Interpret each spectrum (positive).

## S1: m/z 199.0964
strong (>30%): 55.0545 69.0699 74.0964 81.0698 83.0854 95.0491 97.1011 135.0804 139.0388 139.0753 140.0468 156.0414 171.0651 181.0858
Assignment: C10H15O4+; most likely C10H14O4 as [M+H]+. No structure assigned. RT 0.1 min.
Peak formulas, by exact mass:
- 181.0858 C10H13O3+ loss of H2O
- 171.0651 C8H11O4+ loss of C2H4
- 156.0414 C7H8O4+•
- 140.0468 C7H8O3+•
- 139.0753 C8H11O2+ loss of C2H4O2
- 139.0388 C7H7O3+ loss of C3H8O
- 135.0804 C9H11O+ loss of CH2O2 + H2O
- 97.1011 C7H13+
- 95.0491 C6H7O+
- 83.0854 C6H11+
- 81.0698 C6H9+
- 69.0699 C5H9+
- 55.0545 C4H7+

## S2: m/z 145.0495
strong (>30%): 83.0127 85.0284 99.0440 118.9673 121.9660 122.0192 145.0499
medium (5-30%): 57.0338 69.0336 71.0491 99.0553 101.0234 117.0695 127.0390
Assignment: Ion formula C6H9O4+; adduct and structure open. RT 0.1 min.
Peak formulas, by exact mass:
- 145.0499 precursor
- 127.0390 C6H7O3+ loss of H2O
- 101.0234 C4H5O3+ loss of C2H4O
- 99.0440 C5H7O2+ loss of CH2O2
- 85.0284 C4H5O2+ loss of C2H4O2
- 83.0127 C4H3O2+ loss of C2H6O2
- 71.0491 C4H7O+ loss of C2H2O3
- 69.0336 C4H5O+ loss of C2H4O3
- 57.0338 C3H5O+ loss of C3H4O3

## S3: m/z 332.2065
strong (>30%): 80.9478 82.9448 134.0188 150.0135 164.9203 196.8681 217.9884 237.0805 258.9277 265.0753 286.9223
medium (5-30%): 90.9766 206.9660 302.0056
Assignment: No confident match or formula. RT 0.2 min.

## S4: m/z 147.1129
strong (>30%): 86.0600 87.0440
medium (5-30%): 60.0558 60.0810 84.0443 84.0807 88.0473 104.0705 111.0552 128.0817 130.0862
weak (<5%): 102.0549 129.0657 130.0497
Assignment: Ion formula C6H15N2O2+; adduct and structure open. RT 0.3 min.
Peak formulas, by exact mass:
- 130.0862 C6H12NO2+ loss of NH3
- 104.0705 C4H10NO2+ loss of C2H5N
- 87.0440 C4H7O2+ loss of C2H8N2
- 86.0600 C4H8NO+ loss of C2H7NO
- 84.0807 C5H10N+ loss of CH5NO2
- 84.0443 C4H6NO+ loss of C2H9NO
- 60.0810 C3H10N+ loss of C3H5NO2

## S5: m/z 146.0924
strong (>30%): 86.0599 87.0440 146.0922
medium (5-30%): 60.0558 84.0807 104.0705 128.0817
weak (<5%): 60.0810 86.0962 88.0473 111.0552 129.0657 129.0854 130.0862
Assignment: C5H12N3O2+; most likely C5H11N3O2 as [M+H]+. No structure assigned. Class: Carboxylic acids and derivatives. RT 0.3 min.
Candidates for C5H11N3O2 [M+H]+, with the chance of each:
- 4-guanidinobutanoic acid, NC(N)=NCCCC(=O)O (46%)
- 4-(hydrazinylmethylideneamino)butanoic acid, NN=CNCCCC(=O)O (17%)
- none of these (37%)
Peak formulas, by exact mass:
- 146.0922 precursor
- 129.0657 C5H9N2O2+ loss of NH3
- 128.0817 C5H10N3O+ loss of H2O
- 111.0552 C5H7N2O+ loss of H2O + NH3
- 104.0705 C4H10NO2+ loss of CH2N2
- 87.0440 C4H7O2+ loss of CH5N3
- 86.0599 C4H8NO+ loss of CH4N2O
- 60.0810 C3H10N+ loss of C2H2N2O2

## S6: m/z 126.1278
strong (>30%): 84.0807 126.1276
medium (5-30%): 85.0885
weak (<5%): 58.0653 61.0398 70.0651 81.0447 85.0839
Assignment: Ion formula C8H16N+; adduct and structure open. RT 0.3 min.
Candidates, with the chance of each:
- dimethyl-bis(prop-2-enyl)azanium, C=CC[N+](C)(C)CC=C as [M]+ (20%)
- 1-methyl-1-prop-2-enylpyrrolidin-1-ium, C=CC[N+]1(C)CCCC1 as [M]+ (9%)
- 1-prop-2-enylpiperidine, C=CCN1CCCCC1 as [M+H]+ (4%)
- none of these (67%)
Peak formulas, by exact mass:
- 126.1276 precursor
- 84.0807 C5H10N+ loss of C3H6

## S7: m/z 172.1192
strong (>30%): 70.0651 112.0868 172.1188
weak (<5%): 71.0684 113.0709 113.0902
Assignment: Ion formula C6H14N5O+; adduct and structure open. RT 0.3 min.
Peak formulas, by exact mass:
- 172.1188 precursor
- 112.0868 C5H10N3+ loss of CH4N2O
- 70.0651 C4H8N+

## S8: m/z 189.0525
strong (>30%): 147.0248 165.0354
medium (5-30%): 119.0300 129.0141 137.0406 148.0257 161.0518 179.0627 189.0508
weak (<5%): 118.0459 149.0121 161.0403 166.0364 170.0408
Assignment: No annotation. RT 0.3 min.

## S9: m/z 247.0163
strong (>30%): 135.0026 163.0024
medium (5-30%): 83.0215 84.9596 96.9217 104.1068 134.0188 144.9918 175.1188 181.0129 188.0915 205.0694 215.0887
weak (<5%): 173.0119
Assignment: No annotation. RT 0.3 min.

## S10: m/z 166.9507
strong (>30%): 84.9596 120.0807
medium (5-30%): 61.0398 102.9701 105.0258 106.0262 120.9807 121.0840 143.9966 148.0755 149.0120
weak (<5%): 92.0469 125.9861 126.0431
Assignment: Unassigned. RT 0.3 min.

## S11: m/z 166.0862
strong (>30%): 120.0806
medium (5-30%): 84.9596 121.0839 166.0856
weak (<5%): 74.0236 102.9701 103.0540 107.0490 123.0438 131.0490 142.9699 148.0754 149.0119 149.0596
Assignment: Ion formula C9H12NO2+; adduct and structure open. RT 0.3 min.
Peak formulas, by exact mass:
- 166.0856 precursor
- 120.0806 C8H10N+ loss of CH2O2

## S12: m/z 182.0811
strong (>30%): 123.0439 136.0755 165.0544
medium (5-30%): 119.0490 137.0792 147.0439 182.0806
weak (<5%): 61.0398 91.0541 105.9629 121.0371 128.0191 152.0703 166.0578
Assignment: C9H11NO3, seen as [M+H]+. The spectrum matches Tyrosine, NC(Cc1ccc(O)cc1)C(=O)O (MSI level 2). RT 0.3 min.
Peak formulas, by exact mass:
- 182.0806 precursor
- 165.0544 C9H9O3+ loss of NH3
- 147.0439 C9H7O2+ loss of H2O + NH3
- 136.0755 C8H10NO+ loss of CH2O2
- 123.0439 C7H7O2+ loss of C2H5NO
- 119.0490 C8H7O+ loss of CH5NO2
- 91.0541 C7H7+ loss of C2H5NO3

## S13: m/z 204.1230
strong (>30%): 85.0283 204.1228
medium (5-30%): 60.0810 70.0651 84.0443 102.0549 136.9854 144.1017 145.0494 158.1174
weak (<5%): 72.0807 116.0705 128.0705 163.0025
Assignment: Ion formula C9H18NO4+; adduct and structure open. RT 0.4 min.
Candidates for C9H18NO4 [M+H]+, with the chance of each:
- Acetylcarnitine, CC(=O)OC(CC(=O)O)C[N+](C)(C)C (30%)
- none of these (70%)
Peak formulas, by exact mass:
- 204.1228 precursor
- 158.1174 C8H16NO2+ loss of CH2O2
- 145.0494 C6H9O4+ loss of C3H9N
- 144.1017 C7H14NO2+ loss of C2H4O2
- 128.0705 C6H10NO2+ loss of C3H8O2
- 116.0705 C5H10NO2+ loss of C4H8O2
- 102.0549 C4H8NO2+
- 85.0283 C4H5O2+
- 84.0443 C4H6NO+
- 72.0807 C4H10N+
- 70.0651 C4H8N+
- 60.0810 C3H10N+

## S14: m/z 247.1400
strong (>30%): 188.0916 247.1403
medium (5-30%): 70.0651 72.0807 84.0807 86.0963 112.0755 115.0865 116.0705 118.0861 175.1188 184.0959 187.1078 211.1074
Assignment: C9H19N4O4+; most likely C9H18N4O4 as [M+H]+. No structure assigned. RT 0.4 min.
Candidates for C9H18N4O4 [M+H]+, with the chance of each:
- CC(O)C(=O)NC(CCCNC(=N)N)C(=O)O (in silico) (17%)
- Octopine, CC(NC(CCCNC(=N)N)C(=O)O)C(=O)O (3%)
- none of these (80%)
Peak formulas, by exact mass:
- 247.1403 precursor
- 188.0916 C8H14NO4+ loss of CH5N3
- 187.1078 C8H15N2O3+ loss of CH4N2O
- 175.1188 C6H15N4O2+ loss of C3H4O2
- 118.0861 C5H12NO2+
- 116.0705 C5H10NO2+
- 115.0865 C5H11N2O+
- 112.0755 C6H10NO+
- 86.0963 C5H12N+
- 84.0807 C5H10N+
- 72.0807 C4H10N+
- 70.0651 C4H8N+

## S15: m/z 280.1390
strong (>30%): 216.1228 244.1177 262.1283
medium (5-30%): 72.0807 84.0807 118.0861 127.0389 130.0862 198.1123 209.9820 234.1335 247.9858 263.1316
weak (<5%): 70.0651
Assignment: C11H22NO7+; most likely C11H21NO7 as [M+H]+. No structure assigned. RT 0.4 min.
Candidates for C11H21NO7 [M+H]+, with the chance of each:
- N-(1-Deoxy-1-fructosyl)valine, CC(C)C(NCC1(O)OC(CO)C(O)C1O)C(=O)O (16%)
- CC(C)C(NCC(=O)C(O)C(O)C(O)CO)C(=O)O (8%)
- N-(1-deoxy-fructopyranos-1-yl)-valine betaine, CC(C)C(NCC1(O)OCC(O)C(O)C1O)C(=O)O (7%)
- none of these (69%)
Peak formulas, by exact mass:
- 262.1283 C11H20NO6+ loss of H2O
- 244.1177 C11H18NO5+ loss of 2 H2O
- 234.1335 C10H20NO5+ loss of CH2O2
- 216.1228 C10H18NO4+ loss of CH2O2 + H2O
- 198.1123 C10H16NO3+ loss of CH6O4
- 130.0862 C6H12NO2+
- 127.0389 C6H7O3+
- 118.0861 C5H12NO2+
- 84.0807 C5H10N+
- 72.0807 C4H10N+
- 70.0651 C4H8N+

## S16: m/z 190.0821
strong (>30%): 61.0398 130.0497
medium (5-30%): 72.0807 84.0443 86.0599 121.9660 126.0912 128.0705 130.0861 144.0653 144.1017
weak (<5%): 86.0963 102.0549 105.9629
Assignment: C6H12N3O4+; most likely C6H11N3O4 as [M+H]+. No structure assigned. RT 0.4 min.
Candidates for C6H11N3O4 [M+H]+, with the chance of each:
- 2-amino-5-(carbamoylamino)-5-oxopentanoic acid, NC(=O)NC(=O)CCC(N)C(=O)O (30%)
- 5-amino-2-(carbamoylamino)-5-oxopentanoic acid, NC(=O)CCC(NC(N)=O)C(=O)O (12%)
- none of these (58%)
Peak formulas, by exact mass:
- 130.0497 C5H8NO3+ loss of CH4N2O
- 102.0549 C4H8NO2+ loss of C2H4N2O2
- 86.0963 C5H12N+
- 86.0599 C4H8NO+
- 84.0443 C4H6NO+
- 72.0807 C4H10N+

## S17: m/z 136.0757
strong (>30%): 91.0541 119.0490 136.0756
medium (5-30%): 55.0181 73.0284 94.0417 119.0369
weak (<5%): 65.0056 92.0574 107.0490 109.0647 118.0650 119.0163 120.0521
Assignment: Ion formula C8H10NO+; adduct and structure open. May be an in-source fragment. RT 0.4 min.
Peak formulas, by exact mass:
- 136.0756 precursor
- 119.0490 C8H7O+ loss of NH3
- 118.0650 C8H8N+ loss of H2O
- 109.0647 C7H9O+ loss of HCN
- 94.0417 C6H6O+•
- 91.0541 C7H7+ loss of CH3NO
- 55.0181 C3H3O+ loss of C5H7N

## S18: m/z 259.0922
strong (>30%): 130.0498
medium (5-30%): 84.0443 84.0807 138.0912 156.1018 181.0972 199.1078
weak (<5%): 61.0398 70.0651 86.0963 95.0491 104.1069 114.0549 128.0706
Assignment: Ion formula C10H15N2O6+; adduct and structure open. RT 0.4 min.
Peak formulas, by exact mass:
- 181.0972 C9H13N2O2+ loss of CH2O4
- 156.1018 C8H14NO2+
- 138.0912 C8H12NO+
- 130.0498 C5H8NO3+
- 84.0807 C5H10N+
- 84.0443 C4H6NO+

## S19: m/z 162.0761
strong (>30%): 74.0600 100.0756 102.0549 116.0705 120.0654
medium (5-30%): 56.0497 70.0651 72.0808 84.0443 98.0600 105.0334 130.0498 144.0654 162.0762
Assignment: Ion formula C6H12NO4+; adduct and structure open. May be an in-source fragment. RT 0.4 min.
Peak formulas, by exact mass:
- 162.0762 precursor
- 144.0654 C6H10NO3+ loss of H2O
- 130.0498 C5H8NO3+ loss of CH4O
- 120.0654 C4H10NO3+ loss of C2H2O
- 116.0705 C5H10NO2+ loss of CH2O2
- 102.0549 C4H8NO2+ loss of C2H4O2
- 100.0756 C5H10NO+ loss of CH2O3
- 98.0600 C5H8NO+ loss of CH2O2 + H2O
- 84.0443 C4H6NO+ loss of C2H6O3
- 74.0600 C3H8NO+ loss of C3H4O3
- 72.0808 C4H10N+ loss of C2H2O4
- 70.0651 C4H8N+ loss of C2H4O4
- 56.0497 C3H6N+

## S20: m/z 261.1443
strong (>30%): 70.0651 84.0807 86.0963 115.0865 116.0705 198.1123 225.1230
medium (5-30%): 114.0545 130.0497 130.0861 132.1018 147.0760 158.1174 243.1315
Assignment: C11H21N2O5+; most likely C11H20N2O5 as [M+H]+. No structure assigned. RT 0.4 min.
Candidates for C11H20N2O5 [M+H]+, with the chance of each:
- NCCCC(NC(=O)CCCCC(=O)O)C(=O)O (in silico) (19%)
- 2-(5-aminopentanoylamino)hexanedioic acid, NCCCCC(=O)NC(CCCC(=O)O)C(=O)O (3%)
- none of these (78%)
Peak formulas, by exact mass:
- 225.1230 C11H17N2O3+ loss of 2 H2O
- 198.1123 C10H16NO3+ loss of CH5NO2
- 158.1174 C8H16NO2+
- 147.0760 C5H11N2O3+
- 132.1018 C6H14NO2+
- 130.0861 C6H12NO2+
- 130.0497 C5H8NO3+
- 116.0705 C5H10NO2+
- 115.0865 C5H11N2O+
- 114.0545 C5H8NO2+
- 86.0963 C5H12N+
- 84.0807 C5H10N+
- 70.0651 C4H8N+

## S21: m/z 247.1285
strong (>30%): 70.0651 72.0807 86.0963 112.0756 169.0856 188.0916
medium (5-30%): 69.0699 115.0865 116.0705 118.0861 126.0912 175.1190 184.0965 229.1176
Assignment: Unassigned. RT 0.4 min.

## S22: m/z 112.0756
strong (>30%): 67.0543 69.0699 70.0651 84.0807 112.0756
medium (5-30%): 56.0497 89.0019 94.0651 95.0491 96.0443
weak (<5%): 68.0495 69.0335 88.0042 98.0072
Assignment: Ion formula C6H10NO+; adduct and structure open. RT 0.4 min.
Peak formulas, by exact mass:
- 112.0756 precursor
- 96.0443 C5H6NO+ loss of CH4
- 95.0491 C6H7O+ loss of NH3
- 94.0651 C6H8N+ loss of H2O
- 84.0807 C5H10N+ loss of CO
- 70.0651 C4H8N+ loss of C2H2O
- 69.0699 C5H9+ loss of HNCO
- 67.0543 C5H7+ loss of CH3NO
- 56.0497 C3H6N+ loss of C3H4O

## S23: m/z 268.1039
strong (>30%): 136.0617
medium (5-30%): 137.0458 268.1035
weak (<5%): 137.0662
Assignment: Adenosine, Nc1ncnc2c1ncn2C1OC(CO)C(O)C1O; C10H13N5O4, [M+H]+. No standard was run. Class: Purine nucleosides. RT 0.4 min.
Candidates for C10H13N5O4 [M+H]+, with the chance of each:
- Adenosine, Nc1ncnc2c1ncn2C1OC(CO)C(O)C1O (92%)
- none of these (8%)
Peak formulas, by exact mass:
- 268.1035 precursor
- 137.0458 C5H5N4O+
- 136.0617 C5H6N5+ protonated adenine

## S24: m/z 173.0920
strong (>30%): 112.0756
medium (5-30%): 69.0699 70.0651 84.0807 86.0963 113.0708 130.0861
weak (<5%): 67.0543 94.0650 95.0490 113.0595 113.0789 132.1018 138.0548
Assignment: Ion formula C7H13N2O3+; adduct and structure open. RT 0.4 min.
Peak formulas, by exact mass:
- 130.0861 C6H12NO2+ loss of HNCO
- 113.0708 C5H9N2O+ loss of C2H4O2
- 113.0595 C6H9O2+ loss of CH4N2O
- 112.0756 C6H10NO+ loss of CH3NO2
- 86.0963 C5H12N+ loss of C2HNO3
- 84.0807 C5H10N+ loss of C2H3NO3
- 70.0651 C4H8N+
- 69.0699 C5H9+
- 67.0543 C5H7+

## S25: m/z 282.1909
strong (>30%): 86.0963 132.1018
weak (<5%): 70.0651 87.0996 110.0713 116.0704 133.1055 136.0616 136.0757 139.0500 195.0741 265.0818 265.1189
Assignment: C12H28NO6+; most likely C12H27NO6 as [M+H]+. No structure assigned. RT 0.4 min.
Candidates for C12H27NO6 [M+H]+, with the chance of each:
- OCCOCCOCCOCCN(CCO)CCO (12%)
- OCCOCCNCCOCCOCCOCCO (6%)
- none of these (82%)
Peak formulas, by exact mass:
- 132.1018 C6H14NO2+
- 86.0963 C5H12N+

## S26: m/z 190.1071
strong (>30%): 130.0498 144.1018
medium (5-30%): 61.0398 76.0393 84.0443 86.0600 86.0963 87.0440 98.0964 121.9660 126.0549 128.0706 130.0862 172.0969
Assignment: Ion formula C8H16NO4+; adduct and structure open. RT 0.4 min.
Peak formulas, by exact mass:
- 172.0969 C8H14NO3+ loss of H2O
- 144.1018 C7H14NO2+ loss of CH2O2
- 130.0862 C6H12NO2+ loss of C2H4O2
- 130.0498 C5H8NO3+ loss of C3H8O
- 128.0706 C6H10NO2+ loss of C2H6O2
- 126.0549 C6H8NO2+ loss of C2H8O2
- 98.0964 C6H12N+ loss of C2H4O4
- 87.0440 C4H7O2+
- 86.0963 C5H12N+
- 86.0600 C4H8NO+
- 84.0443 C4H6NO+
- 76.0393 C2H6NO2+

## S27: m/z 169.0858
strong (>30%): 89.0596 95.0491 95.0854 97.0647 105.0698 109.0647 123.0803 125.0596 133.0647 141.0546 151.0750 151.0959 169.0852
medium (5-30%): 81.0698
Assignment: Formula only (level 4): ion C9H13O3+; adduct uncertain. Possibly an in-source product of S21. RT 0.5 min.
Peak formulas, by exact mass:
- 169.0852 precursor
- 151.0750 C9H11O2+ loss of H2O
- 141.0546 C7H9O3+ loss of C2H4
- 133.0647 C9H9O+ loss of 2 H2O
- 125.0596 C7H9O2+ loss of C2H4O
- 123.0803 C8H11O+ loss of CH2O2
- 109.0647 C7H9O+ loss of C2H4O2
- 105.0698 C8H9+ loss of CH2O2 + H2O
- 97.0647 C6H9O+ loss of C3H4O2
- 95.0854 C7H11+ loss of C2H2O3
- 95.0491 C6H7O+ loss of C3H6O2
- 89.0596 C4H9O2+ loss of C5H4O
- 81.0698 C6H9+ loss of C3H4O3

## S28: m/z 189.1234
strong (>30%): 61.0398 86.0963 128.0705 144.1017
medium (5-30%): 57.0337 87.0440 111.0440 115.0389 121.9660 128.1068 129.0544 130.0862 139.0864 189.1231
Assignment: C8H17N2O3+; most likely C8H16N2O3 as [M+H]+. No structure assigned. RT 0.5 min.
Candidates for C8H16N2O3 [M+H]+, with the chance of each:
- Gly-Leu, CC(C)CC(NC(=O)CN)C(=O)O (17%)
- none of these (83%)
Peak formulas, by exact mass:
- 189.1231 precursor
- 144.1017 C7H14NO2+ loss of CH3NO
- 139.0864 C7H11N2O+ loss of CH6O2
- 130.0862 C6H12NO2+ loss of C2H5NO
- 129.0544 C6H9O3+ loss of C2H8N2
- 128.1068 C7H14NO+ loss of CH3NO2
- 128.0705 C6H10NO2+ loss of C2H7NO
- 115.0389 C5H7O3+ loss of C3H10N2
- 111.0440 C6H7O2+ loss of C2H10N2O
- 87.0440 C4H7O2+
- 86.0963 C5H12N+
- 57.0337 C3H5O+

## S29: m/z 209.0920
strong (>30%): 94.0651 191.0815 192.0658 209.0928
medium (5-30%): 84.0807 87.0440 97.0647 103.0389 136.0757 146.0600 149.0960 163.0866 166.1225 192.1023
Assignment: Kynurenine, Nc1ccccc1C(=O)CC(N)C(=O)O; C10H12N2O3, [M+H]+. No standard was run. RT 0.5 min.
Candidates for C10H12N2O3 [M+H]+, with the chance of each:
- Kynurenine, Nc1ccccc1C(=O)CC(N)C(=O)O (100%)
- none of these (0%)
Peak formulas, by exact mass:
- 209.0928 precursor
- 192.0658 C10H10NO3+ loss of NH3
- 191.0815 C10H11N2O2+ loss of H2O
- 163.0866 C9H11N2O+ loss of CH2O2
- 146.0600 C9H8NO+ loss of CH5NO2
- 136.0757 C8H10NO+ loss of C2H3NO2
- 103.0389 C4H7O3+
- 97.0647 C6H9O+
- 94.0651 C6H8N+
- 87.0440 C4H7O2+
- 84.0807 C5H10N+

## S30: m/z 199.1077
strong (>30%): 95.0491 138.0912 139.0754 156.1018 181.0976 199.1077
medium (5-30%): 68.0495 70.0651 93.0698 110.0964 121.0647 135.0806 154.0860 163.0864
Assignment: Ion formula C9H15N2O3+; adduct and structure open. RT 0.5 min.
Peak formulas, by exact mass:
- 199.1077 precursor
- 181.0976 C9H13N2O2+ loss of H2O
- 163.0864 C9H11N2O+ loss of 2 H2O
- 156.1018 C8H14NO2+ loss of HNCO
- 154.0860 C8H12NO2+ loss of CH3NO
- 139.0754 C8H11O2+ loss of CH4N2O
- 138.0912 C8H12NO+ loss of CH3NO2
- 121.0647 C8H9O+ loss of CH6N2O2
- 110.0964 C7H12N+ loss of C2H3NO3
- 95.0491 C6H7O+
- 93.0698 C7H9+
- 70.0651 C4H8N+
- 68.0495 C4H6N+

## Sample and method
Source given for the study: built environment
Acquired on: Q Exactive
Preparation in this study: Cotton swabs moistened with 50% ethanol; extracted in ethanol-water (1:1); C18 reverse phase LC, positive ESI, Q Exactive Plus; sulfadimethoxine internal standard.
Sample metadata: extract: 50% ethanol; surface location: door_handle_lab; setting: research building; method: C18 positive ESI Q Exactive Plus; material: metal surface swab
Data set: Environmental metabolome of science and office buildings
Keywords: built environment
